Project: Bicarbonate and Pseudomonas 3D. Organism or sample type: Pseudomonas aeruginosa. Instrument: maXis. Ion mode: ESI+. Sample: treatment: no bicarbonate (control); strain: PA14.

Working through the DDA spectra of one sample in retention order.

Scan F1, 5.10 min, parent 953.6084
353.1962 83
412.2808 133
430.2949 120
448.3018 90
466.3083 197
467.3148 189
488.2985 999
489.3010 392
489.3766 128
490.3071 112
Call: Ion formula C52H86N2NaO12+; adduct and structure open. Class: Steroids and steroid derivatives. Estimated probability 1.00.
Peak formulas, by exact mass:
  489.3766: C27H53O7+

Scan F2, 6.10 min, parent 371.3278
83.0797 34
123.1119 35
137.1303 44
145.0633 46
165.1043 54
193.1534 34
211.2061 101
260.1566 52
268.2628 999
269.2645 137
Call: Ion formula C21H43N2O3+; adduct and structure open. Estimated probability 0.97.
Peak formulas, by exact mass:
  145.0633: C10H9O+
  211.2061: C14H27O+
  268.2628: C17H34NO+

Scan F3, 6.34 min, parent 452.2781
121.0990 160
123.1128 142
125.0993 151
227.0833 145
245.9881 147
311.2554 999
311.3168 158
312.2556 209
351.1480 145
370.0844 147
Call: Fragments are those of a lysophosphatidylethanolamine. Mass fits LPE 16:1, C21H42NO7P, as [M+H]+.
Peak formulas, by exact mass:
  227.0833: C11H16O3P+
  311.2554: C19H35O3+

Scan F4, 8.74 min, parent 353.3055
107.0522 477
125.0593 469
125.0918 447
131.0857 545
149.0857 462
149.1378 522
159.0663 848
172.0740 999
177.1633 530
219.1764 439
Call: Unassigned.

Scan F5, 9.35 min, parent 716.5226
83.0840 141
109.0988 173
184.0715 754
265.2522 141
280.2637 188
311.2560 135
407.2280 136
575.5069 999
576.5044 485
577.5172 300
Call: Ion formula C39H75NO8P+; adduct and structure open. Class: Glycerophospholipids. Estimated probability 0.99.
Peak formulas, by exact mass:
  184.0715: C9H12O4+•
  265.2522: C18H33O+
  280.2637: C18H34NO+
  311.2560: C19H35O3+
  575.5069: C37H67O4+
  577.5172: C37H69O4+

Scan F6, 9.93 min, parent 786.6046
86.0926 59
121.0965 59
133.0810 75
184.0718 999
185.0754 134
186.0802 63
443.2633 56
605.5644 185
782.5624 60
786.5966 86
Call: Ion formula C44H85NO8P+; adduct and structure open. Class: Glycerophospholipids. Estimated probability 1.00.
Peak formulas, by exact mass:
  184.0718: C5H15NO4P+
  786.5966: precursor

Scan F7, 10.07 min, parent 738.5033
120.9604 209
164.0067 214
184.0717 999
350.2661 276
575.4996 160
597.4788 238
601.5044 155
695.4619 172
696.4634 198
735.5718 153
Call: Ion formula C39H74NNaO8P+; adduct and structure open. Class: Glycerophospholipids. This ion alone may not settle the call. Estimated probability 0.95.
Peak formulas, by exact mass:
  164.0067: C6H5NaO4+•
  695.4619: C37H69NaO8P+ (C2H5N lost)

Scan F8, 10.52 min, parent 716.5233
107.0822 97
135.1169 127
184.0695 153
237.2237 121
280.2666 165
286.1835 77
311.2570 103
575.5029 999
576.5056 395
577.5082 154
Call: Ion formula C39H75NO8P+; adduct and structure open. Class: Glycerophospholipids. Estimated probability 1.00.
Peak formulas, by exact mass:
  135.1169: C10H15+
  311.2570: C19H35O3+
  575.5029: C37H67O4+

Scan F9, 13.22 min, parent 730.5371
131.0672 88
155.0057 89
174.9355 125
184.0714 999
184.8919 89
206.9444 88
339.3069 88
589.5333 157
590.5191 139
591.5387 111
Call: Lipid: PC 32:2 (C40H76NO8P, [M+H]+).
Peak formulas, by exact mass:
  184.0714: C9H12O4+•
  589.5333: C35H74O4P+
